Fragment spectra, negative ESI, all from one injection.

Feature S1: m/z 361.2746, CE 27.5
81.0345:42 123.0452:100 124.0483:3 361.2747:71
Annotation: Likely formula C23H38O3 ([M-H]-, ion C23H37O3-). (p = 1.00).
Peaks:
m/z 81.0345 C5H5O-
m/z 123.0452 C7H7O2-
m/z 361.2747 precursor
Possible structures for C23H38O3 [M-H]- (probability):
2-Heptadecanone, 1-(3,5-dihydroxyphenyl)-, CCCCCCCCCCCCCCCC(=O)Cc1cc(O)cc(O)c1 (0.48)
none of these (0.52)

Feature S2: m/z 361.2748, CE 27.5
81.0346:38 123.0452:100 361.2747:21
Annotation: Likely formula C23H38O3 ([M-H]-, ion C23H37O3-). (p = 1.00).
Peaks:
m/z 81.0346 C5H5O-
m/z 123.0452 C7H7O2-
m/z 361.2747 precursor
Possible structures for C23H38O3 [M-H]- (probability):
2-Heptadecanone, 1-(3,5-dihydroxyphenyl)-, CCCCCCCCCCCCCCCC(=O)Cc1cc(O)cc(O)c1 (0.48)
none of these (0.52)

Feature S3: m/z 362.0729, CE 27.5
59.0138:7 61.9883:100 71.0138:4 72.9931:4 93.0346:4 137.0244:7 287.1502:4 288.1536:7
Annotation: Precursor ion composition C13H16NO11-; no structure assigned.
Peaks:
m/z 59.0138 C2H3O2-
m/z 72.9931 C2HO3-
m/z 93.0346 C6H5O-
m/z 137.0244 C7H5O3-

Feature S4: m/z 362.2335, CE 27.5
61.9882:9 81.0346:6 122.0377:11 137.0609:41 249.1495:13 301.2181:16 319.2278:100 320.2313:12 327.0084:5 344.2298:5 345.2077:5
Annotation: Ion formula C21H32NO4-; adduct and structure open. (p = 0.91).
Peaks:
m/z 81.0346 C5H5O-
m/z 122.0377 C7H6O2-•
m/z 137.0609 C8H9O2-
m/z 249.1495 C15H21O3-
m/z 301.2181 C20H29O2- loss of CH3NO2
m/z 319.2278 C20H31O3- loss of HNCO
m/z 345.2077 C21H29O4- loss of NH3

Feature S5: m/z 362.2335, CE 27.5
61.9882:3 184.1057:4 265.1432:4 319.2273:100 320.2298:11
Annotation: Ion formula C21H32NO4-; adduct and structure open. (p = 0.94).
Peaks:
m/z 319.2273 C20H31O3- loss of HNCO

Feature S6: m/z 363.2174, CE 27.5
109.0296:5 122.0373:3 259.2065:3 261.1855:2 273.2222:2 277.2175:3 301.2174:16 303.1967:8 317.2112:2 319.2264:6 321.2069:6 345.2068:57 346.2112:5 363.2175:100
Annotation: Ion formula C21H31O5-; adduct and structure open. (p = 1.00).
Peaks:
m/z 109.0296 C6H5O2-
m/z 259.2065 C18H27O-
m/z 273.2222 C19H29O- loss of C2H2O4
m/z 277.2175 C18H29O2- loss of C3H2O3
m/z 301.2174 C20H29O2- loss of CH2O3
m/z 303.1967 C19H27O3- loss of C2H4O2
m/z 321.2069 C19H29O4- loss of C2H2O
m/z 345.2068 C21H29O4- loss of H2O
m/z 363.2175 precursor

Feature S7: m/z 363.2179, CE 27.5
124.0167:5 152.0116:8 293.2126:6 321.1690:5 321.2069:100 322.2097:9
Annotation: Ion formula C21H31O5-; adduct and structure open. (p = 0.94).
Peaks:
m/z 293.2126 C18H29O3- loss of C3H2O2
m/z 321.2069 C19H29O4- loss of C2H2O

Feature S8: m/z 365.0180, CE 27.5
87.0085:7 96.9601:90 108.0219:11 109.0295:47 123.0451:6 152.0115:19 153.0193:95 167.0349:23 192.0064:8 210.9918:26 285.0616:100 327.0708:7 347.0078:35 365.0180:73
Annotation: Likely formula C12H14O11S ([M-H]-, ion C12H13O11S-). (p = 0.94).
Peaks:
m/z 87.0085 C3H3O3-
m/z 96.9601 HO4S-
m/z 108.0219 C6H4O2-•
m/z 109.0295 C6H5O2-
m/z 123.0451 C7H7O2-
m/z 152.0115 C7H4O4-•
m/z 153.0193 C7H5O4-
m/z 167.0349 C8H7O4-
m/z 210.9918 C5H7O7S-
m/z 285.0616 C12H13O8- loss of SO3
m/z 347.0078 C12H11O10S- loss of H2O
m/z 365.0180 precursor
Possible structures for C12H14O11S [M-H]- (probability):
O=C(O)c1cc(OC2OCC(OS(=O)(=O)O)C(O)C2O)ccc1O (in silico) (0.15)
O=C(O)c1cc(OC2OCC(O)C(OS(=O)(=O)O)C2O)ccc1O (in silico) (0.03)
none of these (0.82)

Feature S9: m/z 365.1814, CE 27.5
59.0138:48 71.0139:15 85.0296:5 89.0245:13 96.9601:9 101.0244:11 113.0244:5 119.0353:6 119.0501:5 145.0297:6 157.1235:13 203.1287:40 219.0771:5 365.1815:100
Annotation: Likely formula C16H30O9 ([M-H]-, ion C16H29O9-). (p = 0.97).
Peaks:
m/z 59.0138 C2H3O2-
m/z 71.0139 C3H3O2-
m/z 85.0296 C4H5O2-
m/z 89.0245 C3H5O3-
m/z 101.0244 C4H5O3-
m/z 113.0244 C5H5O3-
m/z 119.0353 C4H7O4-
m/z 119.0501 C8H7O-
m/z 145.0297 C9H5O2-
m/z 157.1235 C9H17O2-
m/z 203.1287 C10H19O4-
m/z 365.1815 precursor

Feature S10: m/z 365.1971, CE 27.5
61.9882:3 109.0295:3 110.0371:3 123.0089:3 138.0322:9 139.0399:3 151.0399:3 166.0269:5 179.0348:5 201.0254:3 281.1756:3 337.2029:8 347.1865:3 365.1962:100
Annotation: Ion formula C20H29O6-; adduct and structure open. (p = 0.99).
Peaks:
m/z 109.0295 C6H5O2-
m/z 110.0371 C6H6O2-•
m/z 138.0322 C7H6O3-•
m/z 139.0399 C7H7O3-
m/z 151.0399 C8H7O3-
m/z 166.0269 C8H6O4-•
m/z 179.0348 C9H7O4-
m/z 281.1756 C16H25O4- loss of C4H4O2
m/z 337.2029 C19H29O5- loss of CO
m/z 347.1865 C20H27O5- loss of H2O
m/z 365.1962 precursor

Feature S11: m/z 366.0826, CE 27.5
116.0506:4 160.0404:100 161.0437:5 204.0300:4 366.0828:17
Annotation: Likely formula C16H17NO9 ([M-H]-, ion C16H16NO9-). (p = 1.00).
Peaks:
m/z 160.0404 C9H6NO2-
m/z 204.0300 C10H6NO4-
m/z 366.0828 precursor
Possible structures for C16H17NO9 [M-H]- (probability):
Xanthurenate-8-O-glucoside, O=C(O)c1cc(O)c2cccc(OC3OC(CO)C(O)C(O)C3O)c2n1 (0.35)
Zeanoside B, O=C(O)c1cc(=O)[nH]c2c(OC3OC(CO)C(O)C(O)C3O)cccc12 (0.16)
O=C(O)c1cc(OC2OC(CO)C(O)C(O)C2O)nc2c(O)cccc12 (in silico) (0.03)
none of these (0.46)

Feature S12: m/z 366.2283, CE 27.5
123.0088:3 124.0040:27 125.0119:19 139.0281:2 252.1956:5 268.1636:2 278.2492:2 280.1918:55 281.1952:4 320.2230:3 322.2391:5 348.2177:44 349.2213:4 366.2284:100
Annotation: Ion formula C20H32NO5-; adduct and structure open. (p = 0.99).
Peaks:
m/z 125.0119 C5H3NO3-•
m/z 278.2492 C18H32NO- loss of C2O4
m/z 280.1918 C16H26NO3- loss of C4H6O2
m/z 320.2230 C19H30NO3- loss of CH2O2
m/z 322.2391 C19H32NO3- loss of CO2
m/z 348.2177 C20H30NO4- loss of H2O
m/z 366.2284 precursor

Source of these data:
Species named by the depositors: Ardisia japonica
Acquired on: Q Exactive
Data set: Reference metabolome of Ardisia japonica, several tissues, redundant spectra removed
